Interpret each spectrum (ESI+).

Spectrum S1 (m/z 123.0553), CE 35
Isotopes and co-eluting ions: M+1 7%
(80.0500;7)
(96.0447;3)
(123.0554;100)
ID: C6H6N2O, seen as [M+H]+; assigned to Nicotinamide, NC(=O)c1cccnc1. Likely class: Pyridines and derivatives. Retention 2.5 min.
Fragment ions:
- 80.0500 C5H6N+
- 96.0447 C5H6NO+
- 123.0554 C6H7N2O+ (precursor)
Ranked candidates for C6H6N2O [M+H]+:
- Nicotinamide, NC(=O)c1cccnc1 (93%)
- Isonicotinamide, NC(=O)c1ccncc1 (4%)
- other (3%)

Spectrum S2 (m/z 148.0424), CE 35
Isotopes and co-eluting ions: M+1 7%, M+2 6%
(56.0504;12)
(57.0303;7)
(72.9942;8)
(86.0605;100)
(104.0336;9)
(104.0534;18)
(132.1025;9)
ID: Composition C5H10NO2S+; not identified further. Retention 2.5 min.
Fragment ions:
- 56.0504 C3H6N+
- 86.0605 C4H8NO+
- 104.0534 C4H10NS+

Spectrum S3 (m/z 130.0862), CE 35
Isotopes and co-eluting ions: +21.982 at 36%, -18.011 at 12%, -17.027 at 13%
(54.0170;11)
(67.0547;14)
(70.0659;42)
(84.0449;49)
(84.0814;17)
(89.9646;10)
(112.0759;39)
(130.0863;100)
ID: C6H12NO2+; most likely C6H11NO2 as [M+H]+. No structure assigned. Retention 2.6 min.
Fragment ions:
- 67.0547 C5H7+
- 70.0659 C4H8N+
- 84.0449 C4H6NO+
- 84.0814 C5H10N+
- 112.0759 C6H10NO+
- 130.0863 C6H12NO2+ (precursor)
Ranked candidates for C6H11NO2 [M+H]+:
- 3-iminohexanoic acid, CCCC(=N)CC(=O)O (6%)
- 5-iminohexanoic acid, CC(=N)CCCC(=O)O (4%)
- O=C(O)CC1CCCN1 (4%)
- other (86%)

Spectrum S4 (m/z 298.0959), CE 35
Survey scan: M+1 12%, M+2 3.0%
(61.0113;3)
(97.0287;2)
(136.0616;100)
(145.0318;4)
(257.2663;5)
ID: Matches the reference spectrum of 5'-methylthioadenosine. Formula C11H15N5O3S, ion [M+H]+, structure CSCC1OC(n2cnc3c(N)ncnc32)C(O)C1O. (Nucleosides, nucleotides, and analogues / 5-deoxyribonucleosides). Retention 2.7 min.
Fragment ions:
- 61.0113 C2H5S+
- 97.0287 C5H5O2+
- 136.0616 C5H6N5+ protonated adenine
- 145.0318 C6H9O2S+

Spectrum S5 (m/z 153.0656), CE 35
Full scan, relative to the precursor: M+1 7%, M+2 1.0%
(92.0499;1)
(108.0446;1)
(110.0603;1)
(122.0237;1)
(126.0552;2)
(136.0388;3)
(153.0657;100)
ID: C7H8N2O2, seen as [M+H]+; assigned to N1-Methyl-2-pyridone-5-carboxamide, Cn1cc(C(N)=O)ccc1=O. Likely class: Pyridines and derivatives. Retention 2.7 min.
Fragment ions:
- 92.0499 C6H6N+
- 108.0446 C6H6NO+
- 110.0603 C6H8NO+
- 122.0237 C6H4NO2+
- 126.0552 C6H8NO2+
- 136.0388 C7H6NO2+
- 153.0657 C7H9N2O2+ (precursor)
Ranked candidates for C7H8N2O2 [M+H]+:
- N1-Methyl-2-pyridone-5-carboxamide, Cn1cc(C(N)=O)ccc1=O (95%)
- other (5%)

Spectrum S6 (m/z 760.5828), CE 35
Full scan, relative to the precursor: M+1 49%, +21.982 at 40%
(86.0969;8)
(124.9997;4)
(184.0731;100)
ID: C42H83NO8P+; most likely C42H82NO8P as [M+H]+. No structure assigned. Likely class: Glycerophospholipids. Retention 2.8 min.
Fragment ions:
- 86.0969 C5H12N+
- 124.9997 C2H6O4P+
- 184.0731 C5H15NO4P+

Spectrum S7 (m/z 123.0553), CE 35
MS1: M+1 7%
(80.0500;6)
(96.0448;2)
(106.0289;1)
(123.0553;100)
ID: C6H6N2O, seen as [M+H]+; assigned to Nicotinamide, NC(=O)c1cccnc1. Likely class: Pyridines and derivatives. Retention 2.8 min.
Fragment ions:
- 80.0500 C5H6N+
- 96.0448 C5H6NO+
- 106.0289 C6H4NO+
- 123.0553 C6H7N2O+ (precursor)
Ranked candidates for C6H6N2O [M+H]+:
- Nicotinamide, NC(=O)c1cccnc1 (91%)
- other (9%)

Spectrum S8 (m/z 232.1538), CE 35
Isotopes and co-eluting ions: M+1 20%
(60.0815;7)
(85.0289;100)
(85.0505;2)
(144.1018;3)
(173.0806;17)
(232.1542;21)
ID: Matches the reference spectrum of CAR 4:0: C11H22NO4, ion [M]+. Belongs to acylcarnitine. Retention 2.9 min.
Fragment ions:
- 60.0815 C3H10N+
- 85.0289 C4H5O2+
- 144.1018 C7H14NO2+
- 173.0806 C8H13O4+
- 232.1542 C11H22NO4+ (precursor)

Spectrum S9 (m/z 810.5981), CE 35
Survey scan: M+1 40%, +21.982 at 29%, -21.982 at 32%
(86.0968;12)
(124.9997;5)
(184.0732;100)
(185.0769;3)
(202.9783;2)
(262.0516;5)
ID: Fragments are those of a phosphatidylcholine. Mass fits PC 38:4, C46H84NO8P, as [M+H]+. Sum composition; the individual chains are not resolved. Retention 3.0 min.
Fragment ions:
- 86.0968 C5H12N+
- 124.9997 C2H6O4P+
- 184.0732 C5H15NO4P+

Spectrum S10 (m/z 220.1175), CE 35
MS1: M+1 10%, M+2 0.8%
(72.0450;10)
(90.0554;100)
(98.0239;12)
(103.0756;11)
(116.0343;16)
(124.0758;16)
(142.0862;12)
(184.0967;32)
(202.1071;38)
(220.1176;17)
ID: Neutral formula C9H17NO5 ([M+H]+); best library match pantothenic acid, SMILES C(=O)(NCCC(=O)O)C(O)C(C)(C)CO. Class: Organic oxygen compounds > Organooxygen compounds. Retention 3.0 min.
Fragment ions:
- 72.0450 C3H6NO+
- 90.0554 C3H8NO2+
- 98.0239 C4H4NO2+
- 103.0756 C5H11O2+
- 116.0343 C4H6NO3+
- 124.0758 C7H10NO+
- 142.0862 C7H12NO2+
- 184.0967 C9H14NO3+
- 202.1071 C9H16NO4+
- 220.1176 C9H18NO5+ (precursor)

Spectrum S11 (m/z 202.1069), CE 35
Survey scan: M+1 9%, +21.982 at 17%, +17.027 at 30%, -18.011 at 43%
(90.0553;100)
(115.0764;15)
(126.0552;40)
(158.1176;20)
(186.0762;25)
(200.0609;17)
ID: Composition C9H16NO4+; not identified further. Likely class: Carboxylic acids and derivatives. Retention 3.2 min.
Fragment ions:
- 90.0553 C3H8NO2+
- 126.0552 C6H8NO2+
- 158.1176 C8H16NO2+
- 186.0762 C8H12NO4+

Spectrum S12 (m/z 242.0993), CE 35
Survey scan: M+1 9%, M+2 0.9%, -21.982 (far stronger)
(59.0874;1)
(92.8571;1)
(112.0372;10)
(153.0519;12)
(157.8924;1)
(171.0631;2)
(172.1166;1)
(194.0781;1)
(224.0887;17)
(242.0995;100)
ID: [M+Na]+ of pantothenic acid (C9H17NO5); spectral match. CC(C)(CO)C(O)C(=O)NCCC(=O)O. Class: Organooxygen compounds. Retention 3.2 min.
Fragment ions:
- 112.0372 C3H7NNaO2+
- 153.0519 C6H10NaO3+
- 171.0631 C6H12NaO4+
- 194.0781 C8H13NNaO3+
- 224.0887 C9H15NNaO4+
- 242.0995 C9H17NNaO5+ (precursor)

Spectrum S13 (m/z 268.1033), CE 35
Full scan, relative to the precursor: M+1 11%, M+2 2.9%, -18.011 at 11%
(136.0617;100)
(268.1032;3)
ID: Composition C10H14N5O4+; not identified further. Retention 3.2 min.
Fragment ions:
- 136.0617 C5H6N5+
- 268.1032 C10H14N5O4+ (precursor)
Ranked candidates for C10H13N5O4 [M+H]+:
- 2-(hydroxymethyl)-5-(2-imino-1H-purin-9-yl)oxolane-3,4-diol, N=c1nc2c(c[nH]1)ncn2C1OC(CO)C(O)C1O (11%)
- Adenosine, Nc1ncnc2c1ncn2C1OC(CO)C(O)C1O (8%)
- other (81%)

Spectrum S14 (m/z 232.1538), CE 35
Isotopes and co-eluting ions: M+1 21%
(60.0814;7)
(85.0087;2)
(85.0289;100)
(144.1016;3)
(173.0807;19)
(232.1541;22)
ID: CAR 4:0, C11H22NO4, [M]+ (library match). Branching and the place of the chain on the backbone are not determined. (acylcarnitine). Retention 3.3 min.
Fragment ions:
- 60.0814 C3H10N+
- 85.0289 C4H5O2+
- 144.1016 C7H14NO2+
- 173.0807 C8H13O4+
- 232.1541 C11H22NO4+ (precursor)

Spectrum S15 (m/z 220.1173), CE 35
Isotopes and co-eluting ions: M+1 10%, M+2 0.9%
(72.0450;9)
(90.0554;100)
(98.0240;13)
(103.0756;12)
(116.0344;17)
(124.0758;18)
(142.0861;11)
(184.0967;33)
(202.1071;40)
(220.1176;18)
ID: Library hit: pantothenic acid; C9H17NO5; [M+H]+; CC(C)(CO)C(O)C(=O)NCCC(=O)O. Compound class: Organic oxygen compounds > Organooxygen compounds. Retention 3.3 min.
Fragment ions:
- 72.0450 C3H6NO+
- 90.0554 C3H8NO2+
- 98.0240 C4H4NO2+
- 103.0756 C5H11O2+
- 116.0344 C4H6NO3+
- 124.0758 C7H10NO+
- 142.0861 C7H12NO2+
- 184.0967 C9H14NO3+
- 202.1071 C9H16NO4+
- 220.1176 C9H18NO5+ (precursor)

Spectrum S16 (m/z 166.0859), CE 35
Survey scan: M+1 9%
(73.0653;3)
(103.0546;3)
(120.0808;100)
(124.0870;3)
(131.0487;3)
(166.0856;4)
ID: C9H11NO2, seen as [M+H]+. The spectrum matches Phenylalanine, NC(Cc1ccccc1)C(=O)O (MSI level 2). (Carboxylic acids and derivatives). Retention 3.5 min.
Fragment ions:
- 103.0546 C8H7+
- 120.0808 C8H10N+
- 131.0487 C9H7O+
- 166.0856 C9H12NO2+ (precursor)

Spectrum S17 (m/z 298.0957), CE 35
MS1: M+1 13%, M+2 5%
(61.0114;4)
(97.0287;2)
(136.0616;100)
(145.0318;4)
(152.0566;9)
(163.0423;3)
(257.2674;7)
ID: Level 2: 5'-methylthioadenosine | C11H15N5O3S | [M+H]+ | n1cnc2c(ncn2C2OC(CSC)C(O)C2O)c1N. Compound class: 5-deoxyribonucleosides. Retention 3.5 min.
Fragment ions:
- 61.0114 C2H5S+
- 97.0287 C5H5O2+
- 136.0616 C5H6N5+ protonated adenine
- 145.0318 C6H9O2S+
- 163.0423 C6H11O3S+

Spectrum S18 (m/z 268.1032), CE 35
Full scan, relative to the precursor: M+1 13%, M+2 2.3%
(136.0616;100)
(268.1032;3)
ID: Composition C10H14N5O4+; not identified further. Retention 3.6 min.
Fragment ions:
- 136.0616 C5H6N5+
- 268.1032 C10H14N5O4+ (precursor)
Ranked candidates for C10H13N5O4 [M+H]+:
- Adenosine, Nc1ncnc2c1ncn2C1OC(CO)C(O)C1O (27%)
- 2-(hydroxymethyl)-5-(2-imino-1H-purin-9-yl)oxolane-3,4-diol, N=c1nc2c(c[nH]1)ncn2C1OC(CO)C(O)C1O (8%)
- 2-(6-aminopurin-9-yl)-5-methoxyoxolane-3,4-diol, COC1OC(n2cnc3c(N)ncnc32)C(O)C1O (4%)
- other (61%)

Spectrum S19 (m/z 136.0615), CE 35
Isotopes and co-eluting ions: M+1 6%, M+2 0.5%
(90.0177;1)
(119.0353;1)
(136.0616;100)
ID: Composition C5H6N5+; not identified further. Retention 3.6 min.
Fragment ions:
- 119.0353 C5H3N4+
- 136.0616 C5H6N5+ (precursor)

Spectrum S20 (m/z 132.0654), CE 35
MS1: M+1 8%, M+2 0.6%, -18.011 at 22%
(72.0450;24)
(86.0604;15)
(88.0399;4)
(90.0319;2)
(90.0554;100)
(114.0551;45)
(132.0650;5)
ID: C5H10NO3+; most likely C5H9NO3 as [M+H]+. No structure assigned. Likely class: Carboxylic acids and derivatives. Retention 3.7 min.
Fragment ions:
- 72.0450 C3H6NO+
- 86.0604 C4H8NO+
- 90.0554 C3H8NO2+
- 114.0551 C5H8NO2+
- 132.0650 C5H10NO3+ (precursor)
Ranked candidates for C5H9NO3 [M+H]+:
- N-Acetyl-beta-alanine, CC(=O)NCCC(=O)O (43%)
- N-acetylalanine, CC(=O)NC(C)C(=O)O (14%)
- other (43%)

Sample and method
Sample origin: Mus musculus
Acquired on: Thermo Q Exactive Orbitrap
Material: fetal brain
Treatment: 13C-glucose infusion of dam for 3 hours
Health: diabetic pregnancy (hyperglycemic)
Time: embryonic day 15
Genotype: Akita diabetic dam
Dataset: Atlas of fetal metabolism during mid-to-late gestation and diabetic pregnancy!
